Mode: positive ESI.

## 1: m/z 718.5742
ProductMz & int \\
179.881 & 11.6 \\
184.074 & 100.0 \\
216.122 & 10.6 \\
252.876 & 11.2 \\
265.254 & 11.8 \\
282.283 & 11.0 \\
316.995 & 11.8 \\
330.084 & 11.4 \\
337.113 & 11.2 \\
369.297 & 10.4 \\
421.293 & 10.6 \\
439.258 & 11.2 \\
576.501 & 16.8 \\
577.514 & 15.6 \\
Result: Level 3: PC O-32:1 | C40H80NO7P | [M+H]+. Sum composition; the individual chains are not resolved. Elutes at 9.0 min.
Annotated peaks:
184.074: C5H15NO4P+
216.122: C10H18NO4+
265.254: C18H33O+

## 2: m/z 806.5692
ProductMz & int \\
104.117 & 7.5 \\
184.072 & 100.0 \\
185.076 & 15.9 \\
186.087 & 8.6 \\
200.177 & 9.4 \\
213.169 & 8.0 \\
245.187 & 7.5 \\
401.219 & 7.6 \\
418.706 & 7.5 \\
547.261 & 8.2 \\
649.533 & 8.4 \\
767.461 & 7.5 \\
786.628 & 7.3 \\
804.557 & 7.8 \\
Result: phosphatidylcholine; PC 38:6; C46H80NO8P; [M+H]+. Sum composition; the individual chains are not resolved. Elutes at 9.1 min.
Annotated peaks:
184.072: C5H15NO4P+
649.533: C40H74O4P+

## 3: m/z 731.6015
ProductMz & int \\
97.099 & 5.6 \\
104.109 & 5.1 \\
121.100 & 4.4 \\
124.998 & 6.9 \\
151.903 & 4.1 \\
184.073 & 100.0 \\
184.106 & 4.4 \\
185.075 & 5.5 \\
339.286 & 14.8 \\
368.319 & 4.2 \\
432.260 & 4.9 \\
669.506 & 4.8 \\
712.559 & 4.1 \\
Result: SM 36:1;O2, C41H83N2O6P, [M+H]+; sphingomyelin by its class-specific fragments. Elutes at 9.4 min.
Annotated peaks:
124.998: C4HN2O3+
184.073: C5H15NO4P+

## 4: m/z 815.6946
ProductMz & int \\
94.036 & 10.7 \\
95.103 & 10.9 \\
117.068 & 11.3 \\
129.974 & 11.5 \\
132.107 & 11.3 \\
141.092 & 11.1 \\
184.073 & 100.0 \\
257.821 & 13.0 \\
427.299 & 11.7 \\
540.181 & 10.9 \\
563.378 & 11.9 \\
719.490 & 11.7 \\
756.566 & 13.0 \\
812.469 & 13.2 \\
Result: Fragments are those of a sphingomyelin. Mass fits SM 42:1;O2, C47H95N2O6P, as [M+H]+. Elutes at 9.4 min.
Annotated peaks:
141.092: C8H13O2+
184.073: C5H15NO4P+

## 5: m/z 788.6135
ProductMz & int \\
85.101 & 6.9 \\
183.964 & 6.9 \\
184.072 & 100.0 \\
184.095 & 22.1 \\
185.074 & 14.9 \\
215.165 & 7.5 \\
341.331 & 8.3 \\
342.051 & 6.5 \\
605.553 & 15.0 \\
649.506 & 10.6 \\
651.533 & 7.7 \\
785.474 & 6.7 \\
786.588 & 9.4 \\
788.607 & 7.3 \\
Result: [M+H]+ of PC 36:1, C44H86NO8P (rule-based lipid annotation). Only the total of carbons and double bonds is known. Elutes at 9.6 min.
Annotated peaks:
85.101: C6H13+
183.964: C2H3NO7P+
184.072: C5H15NO4P+
215.165: C12H23O3+
788.607: C44H87NO8P+ precursor

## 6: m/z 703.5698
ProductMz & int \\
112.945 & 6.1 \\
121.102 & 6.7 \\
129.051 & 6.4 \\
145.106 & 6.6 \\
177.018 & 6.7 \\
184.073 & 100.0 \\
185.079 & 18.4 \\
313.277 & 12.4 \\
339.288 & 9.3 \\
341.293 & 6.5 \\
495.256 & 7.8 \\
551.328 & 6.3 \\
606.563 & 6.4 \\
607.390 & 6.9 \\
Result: SM 34:1;O2, C39H79N2O6P, [M+H]+; sphingomyelin by its class-specific fragments. Sum composition; the individual chains are not resolved. Elutes at 9.8 min.
Annotated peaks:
121.102: C9H13+
184.073: C5H15NO4P+
339.288: C21H39O3+
341.293: C23H37N2+

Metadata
Instrument: maXis
Study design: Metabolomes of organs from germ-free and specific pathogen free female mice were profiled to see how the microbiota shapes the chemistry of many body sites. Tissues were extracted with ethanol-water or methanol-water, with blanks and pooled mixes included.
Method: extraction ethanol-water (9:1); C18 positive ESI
Run type: pooled QC
Title: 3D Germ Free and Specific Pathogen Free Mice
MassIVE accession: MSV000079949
